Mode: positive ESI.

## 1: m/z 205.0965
146.059=6 = C9H8NO+ (C2H5NO lost)
159.092=4 = C10H11N2+ (CH2O2 lost)
188.070=100 = C11H10NO2+ (NH3 lost)
189.074=12
205.097=31 = precursor
Annotation: Ion formula C11H13N2O2+; adduct and structure open. Likely class: Indoles and derivatives. Estimated probability 1.00. RT 1.3 min.

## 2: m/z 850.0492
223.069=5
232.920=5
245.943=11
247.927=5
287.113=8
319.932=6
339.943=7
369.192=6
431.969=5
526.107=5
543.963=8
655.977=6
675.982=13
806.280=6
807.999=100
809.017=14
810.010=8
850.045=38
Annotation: No confident match or formula. RT 1.5 min.

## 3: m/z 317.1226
149.059=8 = C9H9O2+ (C5H12O6 lost)
167.067=13
182.058=11
185.080=20 = C9H13O4+ (C5H8O4 lost)
194.056=37
197.081=48 = C10H13O4+ (C4H8O4 lost)
198.083=10
209.080=100 = C11H13O4+ (C3H8O4 lost)
210.084=14
219.100=9 = C13H15O3+ (CH6O5 lost)
227.091=59 = C11H15O5+ (C3H6O3 lost)
235.095=8 = C13H15O4+ (CH6O4 lost)
251.091=19 = C13H15O5+ (CH6O3 lost)
263.090=26 = C14H15O5+ (3 H2O lost)
281.103=66 = C14H17O6+ (2 H2O lost)
282.103=18
299.113=13 = C14H19O7+ (H2O lost)
317.126=8 = precursor
Annotation: Ion formula C14H21O8+; adduct and structure open. May be an in-source fragment. Estimated probability 0.98. RT 2.3 min.

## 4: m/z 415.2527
87.042=3
89.059=9 = C4H9O2+
103.042=4
133.085=26 = C6H13O3+
177.111=25 = C8H17O4+
178.116=2
191.095=2
221.132=5
239.133=3
265.162=3 = C12H25O6+ (C6H14O4 lost)
283.174=4 = C12H27O7+ (C6H12O3 lost)
309.190=4 = C14H29O7+ (C4H10O3 lost)
327.200=9 = C14H31O8+ (C4H8O2 lost)
353.174=2
371.226=7 = C16H35O9+ (C2H4O lost)
399.179=3
400.189=2
415.253=100 = precursor
Annotation: Tentative: Nonaethylene glycol (C18H38O10, [M+H]+), OCCOCCOCCOCCOCCOCCOCCOCCOCCO, or a close isomer. RT 2.5 min.

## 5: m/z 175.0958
83.088=5
93.069=9 = C7H9+ (CH6O4 lost)
111.080=13 = C7H11O+ (CH2O2 + H2O lost)
129.094=5
139.076=5 = C8H11O2+ (2 H2O lost)
151.998=3
157.086=27 = C8H13O3+ (H2O lost)
158.083=3
159.080=5
175.095=100 = precursor
Annotation: Ion formula C8H15O4+; adduct and structure open. May be an in-source fragment. Estimated probability 1.00. RT 2.6 min.

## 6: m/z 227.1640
95.052=14
98.103=12
99.083=13
107.085=12 = C8H11+ (C5H12O3 lost)
109.100=16 = C8H13+ (C5H10O3 lost)
111.117=13 = C8H15+ (C5H8O3 lost)
123.081=22 = C8H11O+ (C5H12O2 lost)
125.093=14
127.112=71 = C8H15O+ (C5H8O2 lost)
128.111=13
133.105=19
149.132=20 = C11H17+ (C2H6O3 lost)
165.134=15
171.123=12
191.143=24 = C13H19O+ (2 H2O lost)
209.152=78 = C13H21O2+ (H2O lost)
210.156=19
227.163=100 = precursor
Annotation: Ion formula C13H23O3+; adduct and structure open. Estimated probability 0.99. RT 3.0 min.

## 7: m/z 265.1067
145.067=5
173.060=35 = C11H9O2+ (C3H8O3 lost)
174.068=5
175.038=4 = C10H7O3+ (C4H10O2 lost)
190.062=19
191.066=4
203.069=7 = C12H11O3+ (C2H6O2 lost)
205.086=100 = C12H13O3+ (C2H4O2 lost)
206.088=16
209.125=4
217.087=27 = C13H13O3+ (CH4O2 lost)
218.090=5
223.099=7
235.097=21 = C13H15O4+ (CH2O lost)
265.106=12 = precursor
Annotation: Ion formula C14H17O5+; adduct and structure open. Estimated probability 1.00. RT 3.1 min.

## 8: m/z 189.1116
97.100=6 = C7H13+ (C2H4O4 lost)
109.063=1
125.096=15 = C8H13O+ (CH2O2 + H2O lost)
143.107=1 = C8H15O2+ (CH2O2 lost)
153.091=1 = C9H13O2+ (2 H2O lost)
171.101=18 = C9H15O3+ (H2O lost)
172.106=1
189.111=100 = precursor
Annotation: Level 2: Azelaic acid | C9H16O4 | [M+H]+ | O=C(O)CCCCCCCC(=O)O Regioisomers cannot be ruled out by MS2. RT 3.1 min.

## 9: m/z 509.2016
181.050=100 = C9H9O4+
182.053=13
199.060=10 = C9H11O5+
325.092=9 = C15H17O8+ (C10H16O3 lost)
343.102=21 = C15H19O9+ (C10H14O2 lost)
344.104=4
Annotation: Likely formula C25H32O11 ([M+H]+, ion C25H33O11+). Likely class: Tannins. Estimated probability 0.98. RT 3.3 min.

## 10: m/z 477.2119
127.038=5 = C6H7O3+
151.038=9 = C8H7O3+
211.071=6
223.075=8 = C15H11O2+
225.086=5
237.093=7
238.095=9
251.105=5 = C17H15O2+
251.142=4 = C18H19O+
261.131=9 = C12H21O6+
262.125=4
264.114=5
279.137=60 = C19H19O2+ (C6H14O7 lost)
280.142=11
297.148=100 = C19H21O3+ (C6H12O6 lost)
298.148=22
313.093=6 = C14H17O8+ (C11H16O lost)
315.157=11 = C19H23O4+ (C6H10O5 lost)
Annotation: Likely formula C25H32O9 ([M+H]+, ion C25H33O9+). Estimated probability 0.95. RT 3.3 min.

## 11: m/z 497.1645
109.029=4
151.038=100 = C8H7O3+
169.051=36 = C8H9O4+
185.080=56 = C9H13O4+
186.086=6
275.094=5
295.079=20 = C14H15O7+
296.086=4
313.092=61 = C14H17O8+ (C9H12O4 lost)
314.092=9
343.079=4
Annotation: Likely formula C23H28O12 ([M+H]+, ion C23H29O12+). Likely class: Tannins. Estimated probability 0.95. RT 3.3 min.
Chance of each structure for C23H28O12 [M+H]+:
- COc1cc(C(=O)OCC2OC(Oc3cc(OC)c(OC)c(OC)c3)C(O)C(O)C2O)ccc1O 52%
- none of these 48%

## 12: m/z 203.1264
83.085=2 = C6H11+ (C4H8O4 lost)
97.101=7 = C7H13+ (C3H6O4 lost)
111.081=4 = C7H11O+ (C3H8O3 lost)
112.081=2
125.095=13 = C8H13O+ (C2H6O3 lost)
135.081=2 = C9H11O+ (CH8O3 lost)
136.081=2
139.069=5
153.085=4
157.086=2 = C8H13O3+ (C2H6O lost)
157.120=3
162.093=2
167.101=2
183.168=2
185.116=12 = C10H17O3+ (H2O lost)
189.111=7 = C9H17O4+ (CH2 lost)
190.111=2
203.128=100 = precursor
Annotation: Likely formula C10H18O4 ([M+H]+, ion C10H19O4+). Estimated probability 0.90. RT 3.9 min.
Chance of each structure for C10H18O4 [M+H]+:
- COC(=O)CCCCCCCC(=O)O 37%
- Sebacic acid, O=C(O)CCCCCCCCC(=O)O 7%
- none of these 56%

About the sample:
Species: Homo sapiens
Mass spectrometer: maXis
Preparation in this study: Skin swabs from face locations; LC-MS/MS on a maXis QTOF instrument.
Sample: treatment: Colgate facial cleanser; material: facial skin swab; time: day 1, 8 hours after first use
Title: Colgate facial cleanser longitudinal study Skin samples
